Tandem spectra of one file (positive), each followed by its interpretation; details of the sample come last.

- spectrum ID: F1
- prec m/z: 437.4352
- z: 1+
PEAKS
peak_mz=55.0550 h=15 ann=C4H7+
peak_mz=57.0707 h=29 ann=C4H9+
peak_mz=67.0548 h=4
peak_mz=69.0706 h=100 ann=C5H9+
peak_mz=71.0862 h=24 ann=C5H11+
peak_mz=81.0705 h=20 ann=C6H9+
peak_mz=83.0861 h=53 ann=C6H11+
peak_mz=85.0653 h=5 ann=C5H9O+
peak_mz=85.1016 h=13 ann=C6H13+
peak_mz=95.0860 h=36 ann=C7H11+
peak_mz=97.1016 h=56 ann=C7H13+
peak_mz=99.0809 h=2
peak_mz=107.0859 h=3
peak_mz=109.1015 h=69 ann=C8H13+
peak_mz=111.1171 h=52 ann=C8H15+
peak_mz=121.1013 h=4
peak_mz=123.1170 h=45 ann=C9H15+
peak_mz=125.1327 h=20 ann=C9H17+
peak_mz=127.1118 h=8 ann=C8H15O+
peak_mz=135.1168 h=4
peak_mz=137.1324 h=26 ann=C10H17+
peak_mz=139.1480 h=4
peak_mz=149.1326 h=8 ann=C11H17+
peak_mz=151.1481 h=43 ann=C11H19+
peak_mz=153.1641 h=2
peak_mz=163.1477 h=3
peak_mz=165.1639 h=10 ann=C12H21+
peak_mz=177.1636 h=3
peak_mz=179.1798 h=7 ann=C13H23+
peak_mz=191.1794 h=8 ann=C14H23+
peak_mz=193.1954 h=6 ann=C14H25+
peak_mz=207.2103 h=2
peak_mz=233.2272 h=2
peak_mz=437.4349 h=22 ann=C29H57O2+ precursor
Result: The ion is C29H57O2+. Elutes at 7.7 min.

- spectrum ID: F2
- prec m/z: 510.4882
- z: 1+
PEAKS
peak_mz=55.0549 h=12 ann=C4H7+
peak_mz=57.0706 h=25 ann=C4H9+
peak_mz=67.0549 h=6 ann=C5H7+
peak_mz=69.0706 h=65 ann=C5H9+
peak_mz=71.0862 h=23 ann=C5H11+
peak_mz=74.0971 h=11
peak_mz=74.9555 h=4
peak_mz=81.0705 h=25 ann=C6H9+
peak_mz=83.0861 h=59 ann=C6H11+
peak_mz=85.1019 h=13 ann=C6H13+
peak_mz=91.9183 h=4
peak_mz=95.0860 h=53 ann=C7H11+
peak_mz=97.0653 h=6 ann=C6H9O+
peak_mz=97.1017 h=44 ann=C7H13+
peak_mz=101.0602 h=5 ann=C5H9O2+
peak_mz=107.0857 h=8 ann=C8H11+
peak_mz=109.1015 h=100 ann=C8H13+
peak_mz=111.1173 h=32 ann=C8H15+
peak_mz=119.0856 h=6 ann=C9H11+
peak_mz=121.1014 h=12 ann=C9H13+
peak_mz=123.0134 h=4
peak_mz=123.1168 h=48 ann=C9H15+
peak_mz=125.0962 h=7 ann=C8H13O+
peak_mz=125.1324 h=23 ann=C9H17+
peak_mz=127.1119 h=9 ann=C8H15O+
peak_mz=135.1168 h=12 ann=C10H15+
peak_mz=137.1327 h=31 ann=C10H17+
peak_mz=149.1329 h=12 ann=C11H17+
peak_mz=151.1481 h=38 ann=C11H19+
peak_mz=153.1639 h=6 ann=C11H21+
peak_mz=156.9628 h=5
peak_mz=163.1474 h=7 ann=C12H19+
peak_mz=165.1635 h=14 ann=C12H21+
peak_mz=191.1798 h=11 ann=C14H23+
peak_mz=460.3605 h=5
peak_mz=475.4501 h=46 ann=C32H59O2+
Result: The ion is C32H64NO3+. Elutes at 7.6 min.

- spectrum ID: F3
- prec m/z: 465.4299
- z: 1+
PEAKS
peak_mz=55.0550 h=11 ann=C4H7+
peak_mz=57.0707 h=32 ann=C4H9+
peak_mz=67.0549 h=9 ann=C5H7+
peak_mz=69.0706 h=56 ann=C5H9+
peak_mz=71.0861 h=35 ann=C5H11+
peak_mz=81.0704 h=22 ann=C6H9+
peak_mz=83.0862 h=51 ann=C6H11+
peak_mz=85.1017 h=22 ann=C6H13+
peak_mz=89.0597 h=11
peak_mz=95.0860 h=64 ann=C7H11+
peak_mz=97.1015 h=32 ann=C7H13+
peak_mz=107.0859 h=9 ann=C8H11+
peak_mz=109.1015 h=100 ann=C8H13+
peak_mz=111.0808 h=14 ann=C7H11O+
peak_mz=111.1172 h=29 ann=C8H15+
peak_mz=121.1013 h=19 ann=C9H13+
peak_mz=123.1170 h=53 ann=C9H15+
peak_mz=125.0967 h=8 ann=C8H13O+
peak_mz=125.1329 h=11 ann=C9H17+
peak_mz=127.1123 h=7 ann=C8H15O+
peak_mz=135.1167 h=11 ann=C10H15+
peak_mz=137.0962 h=23 ann=C9H13O+
peak_mz=137.1323 h=28 ann=C10H17+
peak_mz=139.1121 h=13 ann=C9H15O+
peak_mz=149.0234 h=8
peak_mz=149.1324 h=13 ann=C11H17+
peak_mz=151.1118 h=7 ann=C10H15O+
peak_mz=151.1484 h=42 ann=C11H19+
peak_mz=163.1481 h=16 ann=C12H19+
peak_mz=165.1636 h=13 ann=C12H21+
peak_mz=191.1791 h=11 ann=C14H23+
peak_mz=400.4073 h=7
peak_mz=429.4078 h=12
peak_mz=447.3636 h=8
peak_mz=447.4207 h=50 ann=C30H55O2+
peak_mz=465.4245 h=8
Result: The ion is C30H57O3+. Elutes at 7.5 min.

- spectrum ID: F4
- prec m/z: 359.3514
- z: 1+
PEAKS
peak_mz=51.0439 h=4
peak_mz=57.0707 h=32 ann=C4H9+
peak_mz=71.0862 h=37 ann=C5H11+
peak_mz=85.1017 h=27 ann=C6H13+
peak_mz=89.0602 h=100
peak_mz=97.1016 h=8 ann=C7H13+
peak_mz=107.0706 h=80 ann=C4H11O3+
peak_mz=197.1585 h=5
peak_mz=272.8506 h=6
peak_mz=309.7513 h=6
Result: Likely formula C22H46O3 ([M+H]+, ion C22H47O3+). Elutes at 7.3 min.
Chance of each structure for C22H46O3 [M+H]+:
  2-(2-octadecoxyethoxy)ethanol, CCCCCCCCCCCCCCCCCCOCCOCCO 30%
  CCCCCCCCCCCCCCOCCOCCOCCCC (in silico) 6%
  none of these 64%

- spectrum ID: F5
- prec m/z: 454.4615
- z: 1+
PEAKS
peak_mz=55.0550 h=11 ann=C4H7+
peak_mz=57.0706 h=30 ann=C4H9+
peak_mz=67.0549 h=5 ann=C5H7+
peak_mz=69.0706 h=100 ann=C5H9+
peak_mz=71.0862 h=27 ann=C5H11+
peak_mz=81.0704 h=21 ann=C6H9+
peak_mz=83.0861 h=60 ann=C6H11+
peak_mz=85.0653 h=5 ann=C5H9O+
peak_mz=85.1017 h=13 ann=C6H13+
peak_mz=95.0860 h=55 ann=C7H11+
peak_mz=97.1016 h=72 ann=C7H13+
peak_mz=109.1015 h=91 ann=C8H13+
peak_mz=111.1171 h=70 ann=C8H15+
peak_mz=121.1013 h=6 ann=C9H13+
peak_mz=121.1533 h=3
peak_mz=123.1169 h=52 ann=C9H15+
peak_mz=125.1326 h=27 ann=C9H17+
peak_mz=127.1119 h=12 ann=C8H15O+
peak_mz=135.1172 h=5 ann=C10H15+
peak_mz=137.1326 h=38 ann=C10H17+
peak_mz=139.1480 h=16 ann=C10H19+
peak_mz=149.1325 h=9 ann=C11H17+
peak_mz=151.1481 h=45 ann=C11H19+
peak_mz=153.1643 h=6 ann=C11H21+
peak_mz=165.1637 h=12 ann=C12H21+
peak_mz=167.1442 h=3
peak_mz=177.1638 h=5 ann=C13H21+
peak_mz=179.1790 h=5 ann=C13H23+
peak_mz=191.1795 h=12 ann=C14H23+
peak_mz=193.1952 h=8 ann=C14H25+
peak_mz=207.2112 h=4
peak_mz=221.2272 h=3
peak_mz=233.2031 h=3
peak_mz=233.2256 h=5
peak_mz=312.0606 h=3
peak_mz=437.4354 h=77 ann=C29H57O2+
Result: Likely formula C29H56O2 ([M+NH4]+, ion C29H60NO2+). Elutes at 7.6 min.

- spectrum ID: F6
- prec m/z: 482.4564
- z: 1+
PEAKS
peak_mz=55.0550 h=8 ann=C4H7+
peak_mz=57.0706 h=17 ann=C4H9+
peak_mz=69.0705 h=50 ann=C5H9+
peak_mz=71.0861 h=16 ann=C5H11+
peak_mz=81.0705 h=25 ann=C6H9+
peak_mz=83.0861 h=43 ann=C6H11+
peak_mz=85.0653 h=5 ann=C5H9O+
peak_mz=85.1016 h=9 ann=C6H13+
peak_mz=95.0860 h=51 ann=C7H11+
peak_mz=97.1016 h=46 ann=C7H13+
peak_mz=107.0858 h=10 ann=C8H11+
peak_mz=109.1015 h=100 ann=C8H13+
peak_mz=111.0807 h=17 ann=C7H11O+
peak_mz=111.1170 h=35 ann=C8H15+
peak_mz=121.1015 h=22 ann=C9H13+
peak_mz=123.1169 h=68 ann=C9H15+
peak_mz=125.1325 h=19 ann=C9H17+
peak_mz=127.1118 h=8 ann=C8H15O+
peak_mz=135.1170 h=14 ann=C10H15+
peak_mz=137.0962 h=19 ann=C9H13O+
peak_mz=137.1325 h=27 ann=C10H17+
peak_mz=139.1115 h=15 ann=C9H15O+
peak_mz=139.1480 h=6 ann=C10H19+
peak_mz=149.1325 h=15 ann=C11H17+
peak_mz=151.1481 h=53 ann=C11H19+
peak_mz=163.1481 h=18 ann=C12H19+
peak_mz=165.1638 h=12 ann=C12H21+
peak_mz=177.1636 h=10 ann=C13H21+
peak_mz=179.1794 h=8 ann=C13H23+
peak_mz=191.1787 h=11
peak_mz=193.1949 h=11 ann=C14H25+
peak_mz=205.1952 h=10 ann=C15H25+
peak_mz=429.4105 h=12 ann=C30H53O+
peak_mz=441.2960 h=18
peak_mz=447.4193 h=92 ann=C30H55O2+
peak_mz=465.4306 h=30 ann=C30H57O3+
Result: The ion is C30H60NO3+. Elutes at 7.4 min.

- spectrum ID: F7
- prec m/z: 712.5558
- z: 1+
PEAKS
peak_mz=55.0550 h=8 ann=C4H7+
peak_mz=57.0707 h=34 ann=C4H9+
peak_mz=59.0501 h=6 ann=C3H7O+
peak_mz=69.0704 h=20 ann=C5H9+
peak_mz=71.0862 h=33 ann=C5H11+
peak_mz=73.0291 h=100 ann=C3H5O2+
peak_mz=81.0702 h=10 ann=C6H9+
peak_mz=83.0860 h=20 ann=C6H11+
peak_mz=85.1017 h=22 ann=C6H13+
peak_mz=89.0604 h=50
peak_mz=95.0861 h=23 ann=C7H11+
peak_mz=97.1016 h=14 ann=C7H13+
peak_mz=107.0859 h=8 ann=C8H11+
peak_mz=109.1014 h=16 ann=C8H13+
peak_mz=111.1170 h=14 ann=C8H15+
peak_mz=113.0600 h=8 ann=C6H9O2+
peak_mz=114.8413 h=5
peak_mz=115.1108 h=5
peak_mz=121.1013 h=9 ann=C9H13+
peak_mz=123.0806 h=16 ann=C8H11O+
peak_mz=123.1172 h=19 ann=C9H15+
peak_mz=125.0965 h=7 ann=C8H13O+
peak_mz=125.1324 h=9 ann=C9H17+
peak_mz=132.9678 h=7
peak_mz=133.0862 h=15
peak_mz=135.1169 h=10 ann=C10H15+
peak_mz=149.1331 h=6 ann=C11H17+
peak_mz=151.1489 h=8 ann=C11H19+
peak_mz=155.1075 h=5 ann=C9H15O2+
peak_mz=163.1477 h=6 ann=C12H19+
peak_mz=197.9993 h=5
peak_mz=205.1075 h=7 ann=C9H17O5+
peak_mz=255.2472 h=5
peak_mz=469.1741 h=6
peak_mz=532.2552 h=7
peak_mz=642.1008 h=6
Result: Likely formula C37H74O11 ([M+NH4]+, ion C37H78NO11+). Elutes at 7.4 min.
Chance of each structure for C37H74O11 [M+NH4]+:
  CCCCCCCCCCCCCCCCCCOCCOCCOCCOCCOCCOCCOCCOCCOCCC(=O)O 11%
  none of these 89%

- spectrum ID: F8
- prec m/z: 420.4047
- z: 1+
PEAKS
peak_mz=57.0707 h=20 ann=C4H9+
peak_mz=69.0707 h=3
peak_mz=71.0862 h=25 ann=C5H11+
peak_mz=73.0655 h=3
peak_mz=83.0860 h=3
peak_mz=85.1017 h=20 ann=C6H13+
peak_mz=89.0602 h=100
peak_mz=97.1015 h=3
peak_mz=107.0706 h=7 ann=C4H11O3+
peak_mz=111.1172 h=2
peak_mz=133.0860 h=24
peak_mz=149.0237 h=3
peak_mz=151.0965 h=66 ann=C6H15O4+
peak_mz=403.3788 h=12 ann=C24H51O4+
Result: Likely formula C24H50O4 ([M+NH4]+, ion C24H54NO4+). Elutes at 7.3 min.
Chance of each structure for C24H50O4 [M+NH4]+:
  2-[2-(2-octadecoxyethoxy)ethoxy]ethanol, CCCCCCCCCCCCCCCCCCOCCOCCOCCO 46%
  CC(C)CCCCCCCCCCCCCCCOCCOCCOCCO (in silico) 6%
  none of these 48%

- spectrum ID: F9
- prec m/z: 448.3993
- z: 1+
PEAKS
peak_mz=53.9191 h=2
peak_mz=57.0707 h=19 ann=C4H9+
peak_mz=69.0707 h=5 ann=C5H9+
peak_mz=71.0185 h=3
peak_mz=71.0862 h=19 ann=C5H11+
peak_mz=73.0290 h=100 ann=C3H5O2+
peak_mz=83.0860 h=6 ann=C6H11+
peak_mz=85.1017 h=14 ann=C6H13+
peak_mz=89.0602 h=45
peak_mz=117.0554 h=5 ann=C5H9O3+
peak_mz=133.0863 h=13
peak_mz=149.0233 h=6
peak_mz=151.0964 h=37 ann=C6H15O4+
peak_mz=179.0915 h=9 ann=C7H15O5+
peak_mz=403.3779 h=9 ann=C24H51O4+
Result: Likely formula C25H50O5 ([M+NH4]+, ion C25H54NO5+). Elutes at 7.6 min.
Chance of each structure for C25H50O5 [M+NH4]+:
  CCCCCCCCCCCCCCCCCCOCCOCCOCCOC=O (in silico) 17%
  none of these 83%

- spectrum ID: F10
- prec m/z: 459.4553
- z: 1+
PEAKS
peak_mz=53.0220 h=4
peak_mz=57.0707 h=5 ann=C4H9+
peak_mz=67.0550 h=10 ann=C5H7+
peak_mz=69.0706 h=13 ann=C5H9+
peak_mz=81.0704 h=20 ann=C6H9+
peak_mz=83.0862 h=11 ann=C6H11+
peak_mz=95.0860 h=28 ann=C7H11+
peak_mz=97.1016 h=12 ann=C7H13+
peak_mz=109.1015 h=100 ann=C8H13+
peak_mz=123.1170 h=48 ann=C9H15+
peak_mz=135.1176 h=6 ann=C10H15+
peak_mz=137.1329 h=12 ann=C10H17+
peak_mz=151.1483 h=33 ann=C11H19+
peak_mz=290.7647 h=6
peak_mz=309.7463 h=5
Result: Tentative composition C32H59O+. Elutes at 7.6 min.

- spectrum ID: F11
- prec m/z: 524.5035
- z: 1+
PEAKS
peak_mz=55.0551 h=8 ann=C4H7+
peak_mz=57.0707 h=37 ann=C4H9+
peak_mz=67.0550 h=7 ann=C5H7+
peak_mz=69.0706 h=64 ann=C5H9+
peak_mz=71.0861 h=20 ann=C5H11+
peak_mz=81.0705 h=18 ann=C6H9+
peak_mz=82.0278 h=5
peak_mz=83.0862 h=44 ann=C6H11+
peak_mz=85.1017 h=15 ann=C6H13+
peak_mz=95.0861 h=50 ann=C7H11+
peak_mz=97.1018 h=56 ann=C7H13+
peak_mz=107.0855 h=6 ann=C8H11+
peak_mz=109.1015 h=100 ann=C8H13+
peak_mz=111.0807 h=17 ann=C7H11O+
peak_mz=111.1172 h=42 ann=C8H15+
peak_mz=121.1015 h=19 ann=C9H13+
peak_mz=123.1171 h=62 ann=C9H15+
peak_mz=125.1329 h=21 ann=C9H17+
peak_mz=135.1171 h=13 ann=C10H15+
peak_mz=137.0962 h=17 ann=C9H13O+
peak_mz=137.1323 h=28 ann=C10H17+
peak_mz=139.1119 h=18 ann=C9H15O+
peak_mz=139.1478 h=9 ann=C10H19+
peak_mz=149.1328 h=11 ann=C11H17+
peak_mz=151.1483 h=44 ann=C11H19+
peak_mz=163.1484 h=20 ann=C12H19+
peak_mz=165.1638 h=11 ann=C12H21+
peak_mz=177.1639 h=12 ann=C13H21+
peak_mz=179.1789 h=8 ann=C13H23+
peak_mz=195.1761 h=5
peak_mz=205.1952 h=11 ann=C15H25+
peak_mz=216.1549 h=6
peak_mz=336.9365 h=6
peak_mz=471.4560 h=15 ann=C33H59O+
peak_mz=489.4666 h=68 ann=C33H61O2+
peak_mz=507.4745 h=20
Result: The ion is C33H66NO3+. Elutes at 7.7 min.

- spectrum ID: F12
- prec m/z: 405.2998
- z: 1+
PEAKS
peak_mz=57.0706 h=75 ann=C4H9+
peak_mz=69.0707 h=4 ann=C5H9+
peak_mz=71.0861 h=100 ann=C5H11+
peak_mz=83.0859 h=5 ann=C6H11+
peak_mz=85.1016 h=44 ann=C6H13+
peak_mz=100.0744 h=4
peak_mz=109.1014 h=13 ann=C8H13+
peak_mz=123.1170 h=7 ann=C9H15+
peak_mz=135.1164 h=5 ann=C10H15+
peak_mz=142.0522 h=4
peak_mz=149.0233 h=90 ann=C8H5O3+
peak_mz=151.1481 h=5 ann=C11H19+
peak_mz=177.1401 h=4
peak_mz=370.7320 h=4
Result: The ion is C25H41O4+. Elutes at 7.4 min.

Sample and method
MS platform: Q Exactive
Study design: Pilot study of an anti-inflammatory diet in patients with active rheumatoid arthritis. Plasma and fecal samples were collected from each patient at three time points (T1, T2, T3) during the diet. Food items and blanks were also run.
This injection: run type: blank; method: C18 reverse phase, ESI positive, Q Exactive
Title: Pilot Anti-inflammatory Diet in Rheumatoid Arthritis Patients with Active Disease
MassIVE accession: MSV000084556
